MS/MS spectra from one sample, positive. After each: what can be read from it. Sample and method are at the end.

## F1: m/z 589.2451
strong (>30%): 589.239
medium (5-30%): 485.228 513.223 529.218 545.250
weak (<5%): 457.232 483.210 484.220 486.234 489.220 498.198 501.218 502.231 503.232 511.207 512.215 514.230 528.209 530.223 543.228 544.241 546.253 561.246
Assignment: No annotation. It comes off at 647 s.

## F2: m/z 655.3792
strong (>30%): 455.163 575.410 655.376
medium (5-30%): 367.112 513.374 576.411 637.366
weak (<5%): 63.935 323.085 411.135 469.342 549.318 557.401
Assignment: Unassigned. It comes off at 604 s.

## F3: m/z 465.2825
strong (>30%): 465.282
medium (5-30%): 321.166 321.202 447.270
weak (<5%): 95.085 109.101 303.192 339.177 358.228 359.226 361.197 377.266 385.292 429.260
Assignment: Likely formula C24H42O7 ([M+Na]+, ion C24H42NaO7+). It comes off at 516 s.
Annotated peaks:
  465.282 = C24H42NaO7+ precursor
  447.270 = C24H40NaO6+
  361.197 = C19H30NaO5+
  339.177 = C16H28NaO6+
  321.202 = C17H30NaO4+
  321.166 = C16H26NaO5+
  303.192 = C17H28NaO3+

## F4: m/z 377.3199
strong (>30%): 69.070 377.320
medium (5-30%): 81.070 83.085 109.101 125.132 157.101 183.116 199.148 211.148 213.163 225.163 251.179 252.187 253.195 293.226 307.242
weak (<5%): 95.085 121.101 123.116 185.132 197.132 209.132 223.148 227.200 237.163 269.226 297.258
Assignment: Ion formula C28H41+; adduct and structure open. It comes off at 633 s.
Annotated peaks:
  377.320 = C28H41+ precursor
  307.242 = C23H31+
  293.226 = C22H29+
  269.226 = C20H29+
  253.195 = C19H25+
  252.187 = C19H24+•
  251.179 = C19H23+
  237.163 = C18H21+
  225.163 = C17H21+
  223.148 = C17H19+
  213.163 = C16H21+
  211.148 = C16H19+
  209.132 = C16H17+
  199.148 = C15H19+
  197.132 = C15H17+
  185.132 = C14H17+
  183.116 = C14H15+
  157.101 = C12H13+
  125.132 = C9H17+
  123.116 = C9H15+
  121.101 = C9H13+
  109.101 = C8H13+
  95.085 = C7H11+
  83.085 = C6H11+
  81.070 = C6H9+
  69.070 = C5H9+

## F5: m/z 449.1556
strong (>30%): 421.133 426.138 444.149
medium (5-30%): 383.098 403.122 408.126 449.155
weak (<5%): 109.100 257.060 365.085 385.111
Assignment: Not annotated. It comes off at 573 s.

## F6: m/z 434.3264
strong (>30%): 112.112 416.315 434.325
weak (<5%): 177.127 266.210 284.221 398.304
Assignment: Ion formula C26H44NO4+; adduct and structure open. Class: Steroids and steroid derivatives. It comes off at 542 s.
Annotated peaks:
  434.325 = C26H44NO4+ precursor
  416.315 = C26H42NO3+
  398.304 = C26H40NO2+
  177.127 = C12H17O+
  112.112 = C7H14N+

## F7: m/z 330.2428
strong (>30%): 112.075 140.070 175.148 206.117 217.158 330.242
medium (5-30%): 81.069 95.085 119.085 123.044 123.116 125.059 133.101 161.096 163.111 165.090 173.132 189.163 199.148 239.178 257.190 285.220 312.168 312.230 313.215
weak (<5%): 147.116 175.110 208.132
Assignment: Ion formula C21H32NO2+; adduct and structure open. It comes off at 546 s.
Annotated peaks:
  330.242 = C21H32NO2+ precursor
  313.215 = C21H29O2+
  312.230 = C21H30NO+
  285.220 = C20H29O+
  257.190 = C18H25O+
  239.178 = C18H23+
  217.158 = C15H21O+
  208.132 = C12H18NO2+
  206.117 = C12H16NO2+
  199.148 = C15H19+
  189.163 = C14H21+
  175.148 = C13H19+
  175.110 = C12H15O+
  173.132 = C13H17+
  165.090 = C10H13O2+
  163.111 = C11H15O+
  161.096 = C11H13O+
  147.116 = C11H15+
  140.070 = C7H10NO2+
  133.101 = C10H13+
  125.059 = C7H9O2+
  123.116 = C9H15+
  123.044 = C7H7O2+
  119.085 = C9H11+
  112.075 = C6H10NO+
  95.085 = C7H11+
  81.069 = C6H9+

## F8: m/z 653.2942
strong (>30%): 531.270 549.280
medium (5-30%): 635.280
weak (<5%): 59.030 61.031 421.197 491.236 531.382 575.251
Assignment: Likely formula C34H46O11 ([M+Na]+, ion C34H46NaO11+). It comes off at 510 s.
Annotated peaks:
  635.280 = C34H44NaO10+
  549.280 = C31H42NaO7+
  531.270 = C31H40NaO6+
  421.197 = C24H30NaO5+

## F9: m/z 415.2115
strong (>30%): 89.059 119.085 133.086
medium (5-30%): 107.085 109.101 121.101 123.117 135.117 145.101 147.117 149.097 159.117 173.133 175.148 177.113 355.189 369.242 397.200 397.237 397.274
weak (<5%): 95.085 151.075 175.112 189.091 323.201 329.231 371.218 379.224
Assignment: Ion formula C24H31O6+; adduct and structure open. It comes off at 515 s.
Annotated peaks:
  397.200 = C24H29O5+
  355.189 = C22H27O4+
  189.091 = C12H13O2+
  175.148 = C13H19+
  175.112 = C12H15O+
  159.117 = C12H15+
  151.075 = C9H11O2+
  145.101 = C11H13+
  135.117 = C10H15+
  123.117 = C9H15+
  121.101 = C9H13+
  119.085 = C9H11+
  109.101 = C8H13+
  107.085 = C8H11+
  95.085 = C7H11+

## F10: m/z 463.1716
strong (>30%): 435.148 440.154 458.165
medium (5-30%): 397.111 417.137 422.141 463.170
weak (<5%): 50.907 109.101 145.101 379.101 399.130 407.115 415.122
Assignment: No annotation. It comes off at 615 s.

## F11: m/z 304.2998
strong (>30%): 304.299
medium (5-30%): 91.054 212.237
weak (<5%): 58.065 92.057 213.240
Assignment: Ion formula C21H38N+; adduct and structure open. It comes off at 526 s.
Annotated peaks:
  304.299 = C21H38N+ precursor
  212.237 = C14H30N+
  91.054 = C7H7+
  58.065 = C3H8N+

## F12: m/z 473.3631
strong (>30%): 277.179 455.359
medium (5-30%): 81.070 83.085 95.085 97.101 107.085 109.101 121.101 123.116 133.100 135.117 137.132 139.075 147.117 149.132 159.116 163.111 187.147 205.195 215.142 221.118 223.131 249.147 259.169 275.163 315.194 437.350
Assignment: Ion formula C30H49O4+; adduct and structure open. It comes off at 560 s.
Annotated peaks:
  315.194 = C20H27O3+
  277.179 = C17H25O3+
  275.163 = C17H23O3+
  259.169 = C17H23O2+
  249.147 = C15H21O3+
  223.131 = C13H19O3+
  215.142 = C15H19O+
  205.195 = C15H25+
  187.147 = C14H19+
  163.111 = C11H15O+
  159.116 = C12H15+
  149.132 = C11H17+
  147.117 = C11H15+
  139.075 = C8H11O2+
  137.132 = C10H17+
  135.117 = C10H15+
  133.100 = C10H13+
  123.116 = C9H15+
  121.101 = C9H13+
  109.101 = C8H13+
  107.085 = C8H11+
  97.101 = C7H13+
  95.085 = C7H11+
  83.085 = C6H11+
  81.070 = C6H9+

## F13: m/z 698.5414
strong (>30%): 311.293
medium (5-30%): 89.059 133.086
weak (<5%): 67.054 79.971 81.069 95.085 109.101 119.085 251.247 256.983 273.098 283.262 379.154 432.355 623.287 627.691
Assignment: Likely formula C36H72O11 ([M+NH4]+, ion C36H76NO11+). It comes off at 672 s.
Annotated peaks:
  311.293 = C20H39O2+
  133.086 = C6H13O3+
  119.085 = C9H11+
  89.059 = C4H9O2+
Candidates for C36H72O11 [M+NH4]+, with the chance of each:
  CCCCCCCCCCCCCCCCCC(=O)OCCOCCOCCOCCOCCOCCOCCOCCOCCO (0.49)
  none of these (0.51)

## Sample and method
Source given for the study: environmental samples
Mass spectrometer: LTQ Orbitrap Elite
Sample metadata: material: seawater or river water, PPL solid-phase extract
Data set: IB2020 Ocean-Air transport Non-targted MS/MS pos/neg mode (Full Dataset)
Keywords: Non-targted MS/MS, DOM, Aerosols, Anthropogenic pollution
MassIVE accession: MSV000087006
